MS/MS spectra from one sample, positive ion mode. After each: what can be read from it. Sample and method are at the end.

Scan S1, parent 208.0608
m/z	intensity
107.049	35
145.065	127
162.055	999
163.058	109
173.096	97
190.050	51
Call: Ion C10H10NO4+, likely [M+H]+ of C10H9NO4; structure open. RT 2.1 min.
Peak formulas, by exact mass: 162.055 = C9H8NO2+ (CH2O2 lost) | 190.050 = C10H8NO3+ (H2O lost)
Chance of each structure for C10H9NO4 [M+H]+: 2-(6-hydroxy-2-oxo-1,3-dihydroindol-3-yl)acetic acid, O=C(O)CC1C(=O)Nc2cc(O)ccc21 (8%) | 2-(7-hydroxy-2-oxo-1,3-dihydroindol-3-yl)acetic acid, O=C(O)CC1C(=O)Nc2c(O)cccc21 (7%) | 2-(5-hydroxy-2-oxo-1,3-dihydroindol-3-yl)acetic acid, O=C(O)CC1C(=O)Nc2ccc(O)cc21 (in silico) (5%) | other (80%)

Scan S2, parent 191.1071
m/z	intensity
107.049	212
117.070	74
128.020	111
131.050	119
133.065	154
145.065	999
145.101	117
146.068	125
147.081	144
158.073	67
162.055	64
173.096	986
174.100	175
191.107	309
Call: Ion formula C12H15O2+; adduct and structure open. RT 2.1 min.
Peak formulas, by exact mass: 107.049 = C7H7O+ (C5H8O lost) | 117.070 = C9H9+ (C3H6O2 lost) | 131.050 = C9H7O+ (C3H8O lost) | 133.065 = C9H9O+ (C3H6O lost) | 145.065 = C10H9O+ (C2H6O lost) | 145.101 = C11H13+ (CH2O2 lost) | 147.081 = C10H11O+ (C2H4O lost) | 173.096 = C12H13O+ (H2O lost) | 191.107 = C12H15O2+ (precursor)

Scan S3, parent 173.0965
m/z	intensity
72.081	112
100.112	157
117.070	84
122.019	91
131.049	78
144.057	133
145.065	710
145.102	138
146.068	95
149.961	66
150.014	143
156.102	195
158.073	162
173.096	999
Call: Ion formula C12H13O+; adduct and structure open. Possibly formed in the source. RT 2.1 min.
Peak formulas, by exact mass: 117.070 = C9H9+ (C3H4O lost) | 131.049 = C9H7O+ (C3H6 lost) | 144.057 = C10H8O+• | 145.065 = C10H9O+ (C2H4 lost) | 145.102 = C11H13+ (CO lost) | 158.073 = C11H10O+• | 173.096 = C12H13O+ (precursor)

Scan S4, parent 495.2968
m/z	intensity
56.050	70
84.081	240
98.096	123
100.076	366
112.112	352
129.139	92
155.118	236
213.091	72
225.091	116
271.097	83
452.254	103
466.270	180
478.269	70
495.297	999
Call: Ion C28H39N4O4+, likely [M+H]+ of C28H38N4O4; structure open. Likely class: Macrolactams. RT 2.3 min.
Peak formulas, by exact mass: 56.050 = C3H6N+ | 84.081 = C5H10N+ | 98.096 = C6H12N+ | 100.076 = C5H10NO+ | 112.112 = C7H14N+ | 129.139 = C7H17N2+ | 155.118 = C8H15N2O+ | 213.091 = C14H13O2+ | 225.091 = C15H13O2+ | 271.097 = C16H15O4+ | 452.254 = C26H34N3O4+ (C2H5N lost) | 466.270 = C27H36N3O4+ (CH3N lost) | 478.269 = C28H36N3O4+ (NH3 lost) | 495.297 = C28H39N4O4+ (precursor)
Chance of each structure for C28H38N4O4 [M+H]+: O=C1CC2NCCCNCCCCN(CCCN1)C(=O)CCc1ccc(O)c(c1)Oc1ccc2cc1 (in silico) (17%) | O=C1CC2NCCCNCCCCN(CCCN1)C(=O)C(Cc1ccc(O)cc1)c1cc2ccc1O (in silico) (3%) | other (80%)

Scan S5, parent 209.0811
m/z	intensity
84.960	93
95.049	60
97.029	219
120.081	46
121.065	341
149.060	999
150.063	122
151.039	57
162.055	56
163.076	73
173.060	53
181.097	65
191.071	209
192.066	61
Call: Ion formula C11H13O4+; adduct and structure open. RT 2.4 min.
Peak formulas, by exact mass: 95.049 = C6H7O+ | 97.029 = C5H5O2+ | 121.065 = C8H9O+ (C3H4O3 lost) | 149.060 = C9H9O2+ (C2H4O2 lost) | 151.039 = C8H7O3+ (C3H6O lost) | 163.076 = C10H11O2+ (CH2O2 lost) | 173.060 = C11H9O2+ (2 H2O lost) | 191.071 = C11H11O3+ (H2O lost)

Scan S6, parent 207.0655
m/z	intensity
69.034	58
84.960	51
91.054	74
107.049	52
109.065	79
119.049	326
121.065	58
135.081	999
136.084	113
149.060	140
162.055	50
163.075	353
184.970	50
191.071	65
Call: Ion formula C11H11O4+; adduct and structure open. RT 2.4 min.
Peak formulas, by exact mass: 69.034 = C4H5O+ | 91.054 = C7H7+ | 107.049 = C7H7O+ | 109.065 = C7H9O+ (C4H2O3 lost) | 119.049 = C8H7O+ (C3H4O3 lost) | 121.065 = C8H9O+ (C3H2O3 lost) | 135.081 = C9H11O+ (C2O3 lost) | 149.060 = C9H9O2+ (C2H2O2 lost) | 163.075 = C10H11O2+ (CO2 lost)

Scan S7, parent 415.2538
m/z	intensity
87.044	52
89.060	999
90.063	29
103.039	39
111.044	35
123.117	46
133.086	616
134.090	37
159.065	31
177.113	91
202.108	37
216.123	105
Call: Tentative: Nonaethylene glycol (C18H38O10, [M+H]+), OCCOCCOCCOCCOCCOCCOCCOCCOCCO, or a close isomer. Compound class: Organic oxygen compounds / Organooxygen compounds. RT 2.5 min.
Peak formulas, by exact mass: 87.044 = C4H7O2+ | 89.060 = C4H9O2+ | 133.086 = C6H13O3+ | 177.113 = C8H17O4+

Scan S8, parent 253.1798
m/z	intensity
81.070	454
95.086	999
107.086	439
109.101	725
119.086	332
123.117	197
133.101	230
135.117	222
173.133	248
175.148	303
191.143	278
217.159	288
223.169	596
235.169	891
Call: Ion formula C15H25O3+; adduct and structure open. RT 2.5 min.
Peak formulas, by exact mass: 81.070 = C6H9+ | 95.086 = C7H11+ | 107.086 = C8H11+ | 109.101 = C8H13+ | 119.086 = C9H11+ | 123.117 = C9H15+ | 133.101 = C10H13+ | 135.117 = C10H15+ | 173.133 = C13H17+ (C2H8O3 lost) | 175.148 = C13H19+ (C2H6O3 lost) | 191.143 = C13H19O+ (C2H6O2 lost) | 217.159 = C15H21O+ (2 H2O lost) | 223.169 = C14H23O2+ (CH2O lost) | 235.169 = C15H23O2+ (H2O lost)

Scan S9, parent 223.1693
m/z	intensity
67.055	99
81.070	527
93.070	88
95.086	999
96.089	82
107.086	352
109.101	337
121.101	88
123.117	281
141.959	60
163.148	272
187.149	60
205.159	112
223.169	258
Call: Ion formula C14H23O2+; adduct and structure open. Co-elutes with S8, which gives this ion as a fragment: possibly formed in the source. RT 2.5 min.
Peak formulas, by exact mass: 67.055 = C5H7+ | 81.070 = C6H9+ | 93.070 = C7H9+ | 95.086 = C7H11+ | 107.086 = C8H11+ | 109.101 = C8H13+ | 121.101 = C9H13+ | 123.117 = C9H15+ | 163.148 = C12H19+ (C2H4O2 lost) | 187.149 = C14H19+ (2 H2O lost) | 205.159 = C14H21O+ (H2O lost) | 223.169 = C14H23O2+ (precursor)

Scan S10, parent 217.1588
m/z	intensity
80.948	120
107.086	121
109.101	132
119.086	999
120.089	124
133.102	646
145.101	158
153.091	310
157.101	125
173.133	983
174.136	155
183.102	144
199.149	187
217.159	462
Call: Ion formula C15H21O+; adduct and structure open. RT 2.5 min.
Peak formulas, by exact mass: 107.086 = C8H11+ | 109.101 = C8H13+ | 119.086 = C9H11+ (C6H10O lost) | 133.102 = C10H13+ (C5H8O lost) | 145.101 = C11H13+ (C4H8O lost) | 157.101 = C12H13+ (C3H8O lost) | 173.133 = C13H17+ (C2H4O lost) | 199.149 = C15H19+ (H2O lost) | 217.159 = C15H21O+ (precursor)

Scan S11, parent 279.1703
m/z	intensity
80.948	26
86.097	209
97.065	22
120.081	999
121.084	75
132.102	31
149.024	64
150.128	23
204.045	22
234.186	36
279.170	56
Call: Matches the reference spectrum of H-Phe-Leu-OH. Formula C15H22N2O3, ion [M+H]+, structure CC(C)CC(NC(=O)C(N)Cc1ccccc1)C(=O)O. Alternative with the same formula: Phenylalanylisoleucine (CCC(C)C(NC(=O)C(N)Cc1ccccc1)C(=O)O). Class: Carboxylic acids and derivatives. RT 2.6 min.
Peak formulas, by exact mass: 86.097 = C5H12N+ | 120.081 = C8H10N+ | 132.102 = C6H14NO2+ | 279.170 = C15H23N2O3+ (precursor)

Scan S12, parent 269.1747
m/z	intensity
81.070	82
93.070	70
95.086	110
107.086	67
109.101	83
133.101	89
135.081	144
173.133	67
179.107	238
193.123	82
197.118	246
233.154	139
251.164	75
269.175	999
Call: Ion C15H25O4+, likely [M+H]+ of C15H24O4; structure open. RT 2.6 min.
Peak formulas, by exact mass: 81.070 = C6H9+ | 93.070 = C7H9+ | 95.086 = C7H11+ | 107.086 = C8H11+ | 109.101 = C8H13+ | 133.101 = C10H13+ | 135.081 = C9H11O+ | 173.133 = C13H17+ (C2H8O4 lost) | 179.107 = C11H15O2+ (C4H10O2 lost) | 193.123 = C12H17O2+ (C3H8O2 lost) | 197.118 = C11H17O3+ (C4H8O lost) | 233.154 = C15H21O2+ (2 H2O lost) | 251.164 = C15H23O3+ (H2O lost) | 269.175 = C15H25O4+ (precursor)

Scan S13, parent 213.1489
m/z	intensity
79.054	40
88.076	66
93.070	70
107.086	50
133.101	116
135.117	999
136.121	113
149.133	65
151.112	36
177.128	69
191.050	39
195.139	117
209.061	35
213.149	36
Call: Ion formula C12H21O3+; adduct and structure open. RT 2.6 min.
Peak formulas, by exact mass: 79.054 = C6H7+ | 93.070 = C7H9+ | 107.086 = C8H11+ | 133.101 = C10H13+ (C2H8O3 lost) | 135.117 = C10H15+ (C2H6O3 lost) | 149.133 = C11H17+ (CH2O2 + H2O lost) | 177.128 = C12H17O+ (2 H2O lost) | 195.139 = C12H19O2+ (H2O lost) | 213.149 = C12H21O3+ (precursor)

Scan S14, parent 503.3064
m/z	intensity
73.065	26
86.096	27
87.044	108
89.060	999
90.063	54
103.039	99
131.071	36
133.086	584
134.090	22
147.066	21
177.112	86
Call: C22H46O12, seen as [M+H]+. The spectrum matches undecaethylene glycol, OCCOCCOCCOCCOCCOCCOCCOCCOCCOCCOCCO (MSI level 2). (Organooxygen compounds). RT 2.7 min.
Peak formulas, by exact mass: 87.044 = C4H7O2+ | 89.060 = C4H9O2+ | 131.071 = C6H11O3+ | 133.086 = C6H13O3+ | 177.112 = C8H17O4+

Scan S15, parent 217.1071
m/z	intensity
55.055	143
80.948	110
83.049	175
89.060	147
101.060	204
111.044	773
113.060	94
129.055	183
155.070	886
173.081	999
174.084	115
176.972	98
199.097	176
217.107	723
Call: Ion formula C10H17O5+; adduct and structure open. RT 2.7 min.
Peak formulas, by exact mass: 55.055 = C4H7+ | 83.049 = C5H7O+ | 89.060 = C4H9O2+ | 101.060 = C5H9O2+ | 111.044 = C6H7O2+ | 113.060 = C6H9O2+ | 129.055 = C6H9O3+ (C4H8O2 lost) | 155.070 = C8H11O3+ (C2H6O2 lost) | 173.081 = C8H13O4+ (C2H4O lost) | 199.097 = C10H15O4+ (H2O lost) | 217.107 = C10H17O5+ (precursor)

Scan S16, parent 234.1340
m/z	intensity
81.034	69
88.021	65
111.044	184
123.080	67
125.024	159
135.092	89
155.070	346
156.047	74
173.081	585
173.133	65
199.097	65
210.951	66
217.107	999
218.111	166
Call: Ion formula C10H20NO5+; adduct and structure open. RT 2.7 min.
Peak formulas, by exact mass: 81.034 = C5H5O+ | 111.044 = C6H7O2+ | 123.080 = C8H11O+ | 125.024 = C6H5O3+ | 155.070 = C8H11O3+ (C2H9NO2 lost) | 173.081 = C8H13O4+ (C2H7NO lost) | 199.097 = C10H15O4+ (H2O + NH3 lost) | 217.107 = C10H17O5+ (NH3 lost)

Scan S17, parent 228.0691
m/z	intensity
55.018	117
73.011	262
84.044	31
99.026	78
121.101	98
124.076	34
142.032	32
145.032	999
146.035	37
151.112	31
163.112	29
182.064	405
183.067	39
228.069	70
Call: Ion formula C10H14NO3S+; adduct and structure open. Likely class: Carboxylic acids and derivatives. RT 2.7 min.
Peak formulas, by exact mass: 55.018 = C3H3O+ | 73.011 = C3H5S+ | 99.026 = C5H7S+ | 121.101 = C9H13+ | 145.032 = C6H9O2S+ (C4H5NO lost) | 182.064 = C9H12NOS+ (CH2O2 lost) | 228.069 = C10H14NO3S+ (precursor)
Chance of each structure for C10H13NO3S [M+H]+: C=CCSCC(NC(=O)C#CC)C(=O)O (in silico) (13%) | other (87%)

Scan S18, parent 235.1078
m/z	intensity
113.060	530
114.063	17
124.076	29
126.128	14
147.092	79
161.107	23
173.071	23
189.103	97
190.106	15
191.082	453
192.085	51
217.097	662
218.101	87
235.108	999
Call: Ion formula C12H15N2O3+; adduct and structure open. RT 2.8 min.
Peak formulas, by exact mass: 113.060 = C6H9O2+ | 124.076 = C7H10NO+ | 147.092 = C9H11N2+ (C3H4O3 lost) | 189.103 = C11H13N2O+ (CH2O2 lost) | 191.082 = C10H11N2O2+ (C2H4O lost) | 217.097 = C12H13N2O2+ (H2O lost) | 235.108 = C12H15N2O3+ (precursor)

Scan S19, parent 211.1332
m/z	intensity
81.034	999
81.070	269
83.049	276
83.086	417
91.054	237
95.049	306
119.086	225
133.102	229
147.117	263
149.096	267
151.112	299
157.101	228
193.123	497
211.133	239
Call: Ion formula C12H19O3+; adduct and structure open. RT 2.8 min.
Peak formulas, by exact mass: 81.034 = C5H5O+ | 81.070 = C6H9+ | 83.049 = C5H7O+ | 83.086 = C6H11+ | 91.054 = C7H7+ | 95.049 = C6H7O+ | 119.086 = C9H11+ (C3H8O3 lost) | 133.102 = C10H13+ (C2H6O3 lost) | 147.117 = C11H15+ (CH2O2 + H2O lost) | 149.096 = C10H13O+ (C2H6O2 lost) | 151.112 = C10H15O+ (C2H4O2 lost) | 157.101 = C12H13+ (3 H2O lost) | 193.123 = C12H17O2+ (H2O lost) | 211.133 = C12H19O3+ (precursor)

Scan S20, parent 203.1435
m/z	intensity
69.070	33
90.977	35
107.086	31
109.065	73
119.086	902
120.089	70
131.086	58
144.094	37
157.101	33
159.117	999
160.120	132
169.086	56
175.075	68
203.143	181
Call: Ion formula C14H19O+; adduct and structure open. RT 2.8 min.
Peak formulas, by exact mass: 109.065 = C7H9O+ (C7H10 lost) | 119.086 = C9H11+ (C5H8O lost) | 131.086 = C10H11+ (C4H8O lost) | 159.117 = C12H15+ (C2H4O lost) | 203.143 = C14H19O+ (precursor)

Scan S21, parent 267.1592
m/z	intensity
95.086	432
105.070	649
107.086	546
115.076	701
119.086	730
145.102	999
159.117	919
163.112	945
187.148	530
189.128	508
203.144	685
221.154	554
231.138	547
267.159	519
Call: Ion formula C15H23O4+; adduct and structure open. RT 2.8 min.
Peak formulas, by exact mass: 95.086 = C7H11+ | 105.070 = C8H9+ | 107.086 = C8H11+ | 115.076 = C6H11O2+ | 119.086 = C9H11+ | 145.102 = C11H13+ | 159.117 = C12H15+ | 163.112 = C11H15O+ | 187.148 = C14H19+ (CH4O4 lost) | 189.128 = C13H17O+ (C2H6O3 lost) | 203.144 = C14H19O+ (CH2O2 + H2O lost) | 221.154 = C14H21O2+ (CH2O2 lost) | 231.138 = C15H19O2+ (2 H2O lost) | 267.159 = C15H23O4+ (precursor)

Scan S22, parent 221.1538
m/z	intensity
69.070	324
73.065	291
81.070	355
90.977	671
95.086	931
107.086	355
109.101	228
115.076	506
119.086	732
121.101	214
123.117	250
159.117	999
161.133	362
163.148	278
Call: Ion formula C14H21O2+; adduct and structure open. RT 2.8 min.
Peak formulas, by exact mass: 69.070 = C5H9+ | 73.065 = C4H9O+ | 81.070 = C6H9+ | 95.086 = C7H11+ | 107.086 = C8H11+ | 109.101 = C8H13+ | 115.076 = C6H11O2+ | 119.086 = C9H11+ | 121.101 = C9H13+ | 123.117 = C9H15+ (C5H6O2 lost) | 159.117 = C12H15+ (C2H6O2 lost) | 161.133 = C12H17+ (C2H4O2 lost) | 163.148 = C12H19+ (C2H2O2 lost)

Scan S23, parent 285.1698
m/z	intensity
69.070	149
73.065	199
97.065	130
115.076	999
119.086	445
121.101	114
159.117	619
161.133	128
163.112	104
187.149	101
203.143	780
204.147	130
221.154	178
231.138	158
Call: Ion formula C15H25O5+; adduct and structure open. RT 2.8 min.
Peak formulas, by exact mass: 69.070 = C5H9+ | 73.065 = C4H9O+ | 97.065 = C6H9O+ | 115.076 = C6H11O2+ | 119.086 = C9H11+ | 121.101 = C9H13+ | 159.117 = C12H15+ | 161.133 = C12H17+ | 163.112 = C11H15O+ | 187.149 = C14H19+ (CH6O5 lost) | 203.143 = C14H19O+ (CH6O4 lost) | 221.154 = C14H21O2+ (CH2O2 + H2O lost) | 231.138 = C15H19O2+ (3 H2O lost)

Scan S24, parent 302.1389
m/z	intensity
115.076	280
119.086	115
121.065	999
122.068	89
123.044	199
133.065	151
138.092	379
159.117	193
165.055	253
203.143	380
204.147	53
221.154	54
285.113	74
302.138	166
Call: Ion formula C17H20NO4+; adduct and structure open. Likely class: Phenols. RT 2.8 min.
Peak formulas, by exact mass: 115.076 = C6H11O2+ | 119.086 = C9H11+ | 121.065 = C8H9O+ | 123.044 = C7H7O2+ | 133.065 = C9H9O+ | 138.092 = C8H12NO+ | 159.117 = C12H15+ | 165.055 = C9H9O3+ | 203.143 = C14H19O+ (C3HNO3 lost) | 285.113 = C17H17O4+ (NH3 lost) | 302.138 = C17H20NO4+ (precursor)

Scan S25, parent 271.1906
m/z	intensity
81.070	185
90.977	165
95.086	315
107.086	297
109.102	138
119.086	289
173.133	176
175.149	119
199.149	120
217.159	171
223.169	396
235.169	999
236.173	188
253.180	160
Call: Ion C15H27O4+, likely [M+H]+ of C15H26O4; structure open. RT 2.8 min.
Peak formulas, by exact mass: 81.070 = C6H9+ | 95.086 = C7H11+ | 107.086 = C8H11+ | 109.102 = C8H13+ | 119.086 = C9H11+ | 173.133 = C13H17+ (C2H10O4 lost) | 175.149 = C13H19+ (C2H8O4 lost) | 199.149 = C15H19+ (H8O4 lost) | 217.159 = C15H21O+ (3 H2O lost) | 223.169 = C14H23O2+ (CH4O2 lost) | 235.169 = C15H23O2+ (2 H2O lost) | 253.180 = C15H25O3+ (H2O lost)
Chance of each structure for C15H26O4 [M+H]+: CC1CCC2C(C)(C)CC(C)(CO)C2(O)C1C(=O)O (5%) | CC1(CO)C(O)CCC2(C)C1CCCC21OCCO1 (5%) | other (90%)

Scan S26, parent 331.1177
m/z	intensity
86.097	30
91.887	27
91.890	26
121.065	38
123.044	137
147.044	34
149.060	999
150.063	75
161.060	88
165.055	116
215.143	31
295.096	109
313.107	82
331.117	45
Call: Ion C18H19O6+, likely [M+H]+ of C18H18O6; structure open. Likely class: Furanoid lignans. RT 2.9 min.
Peak formulas, by exact mass: 123.044 = C7H7O2+ | 149.060 = C9H9O2+ | 161.060 = C10H9O2+ | 165.055 = C9H9O3+ | 295.096 = C18H15O4+ (2 H2O lost) | 313.107 = C18H17O5+ (H2O lost) | 331.117 = C18H19O6+ (precursor)
Chance of each structure for C18H18O6 [M+H]+: 3,4-bis[(3,4-dihydroxyphenyl)methyl]oxolan-2-one, O=C1OCC(Cc2ccc(O)c(O)c2)C1Cc1ccc(O)c(O)c1 (13%) | O=C1OCC(Cc2cc(O)cc(O)c2)C1Cc1cc(O)cc(O)c1 (in silico) (6%) | other (81%)

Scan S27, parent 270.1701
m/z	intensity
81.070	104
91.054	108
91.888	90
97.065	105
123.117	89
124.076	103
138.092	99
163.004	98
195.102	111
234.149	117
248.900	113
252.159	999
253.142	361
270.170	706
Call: Ion formula C14H24NO4+; adduct and structure open. RT 2.9 min.
Peak formulas, by exact mass: 81.070 = C6H9+ | 91.054 = C7H7+ | 97.065 = C6H9O+ | 123.117 = C9H15+ | 124.076 = C7H10NO+ | 138.092 = C8H12NO+ | 195.102 = C11H15O3+ (C3H9NO lost) | 234.149 = C14H20NO2+ (2 H2O lost) | 252.159 = C14H22NO3+ (H2O lost) | 270.170 = C14H24NO4+ (precursor)

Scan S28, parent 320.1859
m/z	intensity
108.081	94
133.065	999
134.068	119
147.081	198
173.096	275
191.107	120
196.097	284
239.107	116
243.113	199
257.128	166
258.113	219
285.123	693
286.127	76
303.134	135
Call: Ion formula C18H26NO4+; adduct and structure open. RT 3.0 min.
Peak formulas, by exact mass: 133.065 = C9H9O+ | 147.081 = C10H11O+ | 173.096 = C12H13O+ | 191.107 = C12H15O2+ | 196.097 = C10H14NO3+ | 239.107 = C16H15O2+ (C2H11NO2 lost) | 258.113 = C15H16NO3+ (C3H10O lost)

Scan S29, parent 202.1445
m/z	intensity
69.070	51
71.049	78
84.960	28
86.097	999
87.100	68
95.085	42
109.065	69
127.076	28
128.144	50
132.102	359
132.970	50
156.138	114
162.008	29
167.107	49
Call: Ion C10H20NO3+, likely [M+H]+ of C10H19NO3; structure open. Likely class: Carboxylic acids and derivatives. RT 3.1 min.
Peak formulas, by exact mass: 69.070 = C5H9+ | 71.049 = C4H7O+ | 86.097 = C5H12N+ | 95.085 = C7H11+ | 109.065 = C7H9O+ (C3H11NO2 lost) | 128.144 = C8H18N+ (C2H2O3 lost) | 132.102 = C6H14NO2+ (C4H6O lost) | 156.138 = C9H18NO+ (CH2O2 lost) | 167.107 = C10H15O2+ (H2O + NH3 lost)

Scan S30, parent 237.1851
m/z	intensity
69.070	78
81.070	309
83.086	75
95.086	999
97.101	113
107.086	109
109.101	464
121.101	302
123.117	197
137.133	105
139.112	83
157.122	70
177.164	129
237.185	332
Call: Ion C15H25O2+, likely [M+H]+ of C15H24O2; structure open. RT 3.1 min.
Peak formulas, by exact mass: 69.070 = C5H9+ | 81.070 = C6H9+ | 83.086 = C6H11+ | 95.086 = C7H11+ | 97.101 = C7H13+ | 107.086 = C8H11+ | 109.101 = C8H13+ | 121.101 = C9H13+ | 123.117 = C9H15+ | 137.133 = C10H17+ | 139.112 = C9H15O+ (C6H10O lost) | 157.122 = C9H17O2+ (C6H8 lost) | 177.164 = C13H21+ (C2H4O2 lost) | 237.185 = C15H25O2+ (precursor)

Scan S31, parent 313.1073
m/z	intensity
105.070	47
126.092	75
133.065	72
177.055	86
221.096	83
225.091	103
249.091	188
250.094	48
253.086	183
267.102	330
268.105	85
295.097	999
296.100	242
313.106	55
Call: Ion C18H17O5+, likely [M+H]+ of C18H16O5; structure open. RT 3.2 min.
Peak formulas, by exact mass: 105.070 = C8H9+ | 133.065 = C9H9O+ | 177.055 = C10H9O3+ | 221.096 = C16H13O+ (C2H4O4 lost) | 225.091 = C15H13O2+ (C3H4O3 lost) | 249.091 = C17H13O2+ (CH2O2 + H2O lost) | 253.086 = C16H13O3+ (C2H4O2 lost) | 267.102 = C17H15O3+ (CH2O2 lost) | 295.097 = C18H15O4+ (H2O lost) | 313.106 = C18H17O5+ (precursor)

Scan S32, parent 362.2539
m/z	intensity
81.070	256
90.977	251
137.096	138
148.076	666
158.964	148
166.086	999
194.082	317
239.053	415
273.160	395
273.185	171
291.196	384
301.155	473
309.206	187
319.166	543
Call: Ion formula C18H36NO6+; adduct and structure open. RT 3.2 min.
Peak formulas, by exact mass: 81.070 = C6H9+ | 137.096 = C9H13O+ | 166.086 = C9H12NO2+ | 194.082 = C10H12NO3+ | 273.185 = C18H25O2+ (H11NO4 lost) | 291.196 = C18H27O3+ (H9NO3 lost) | 309.206 = C18H29O4+ (2 H2O + NH3 lost)

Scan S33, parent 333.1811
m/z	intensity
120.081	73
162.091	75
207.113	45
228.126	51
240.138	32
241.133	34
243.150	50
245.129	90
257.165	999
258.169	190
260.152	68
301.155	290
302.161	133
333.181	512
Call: Ion C18H25N2O4+, likely [M+H]+ of C18H24N2O4; structure open. RT 3.5 min.
Peak formulas, by exact mass: 120.081 = C8H10N+ | 162.091 = C10H12NO+ | 207.113 = C11H15N2O2+ | 243.150 = C15H19N2O+ (C3H6O3 lost) | 245.129 = C14H17N2O2+ (C4H8O2 lost) | 257.165 = C16H21N2O+ (C2H4O3 lost) | 301.155 = C17H21N2O3+ (CH4O lost) | 333.181 = C18H25N2O4+ (precursor)

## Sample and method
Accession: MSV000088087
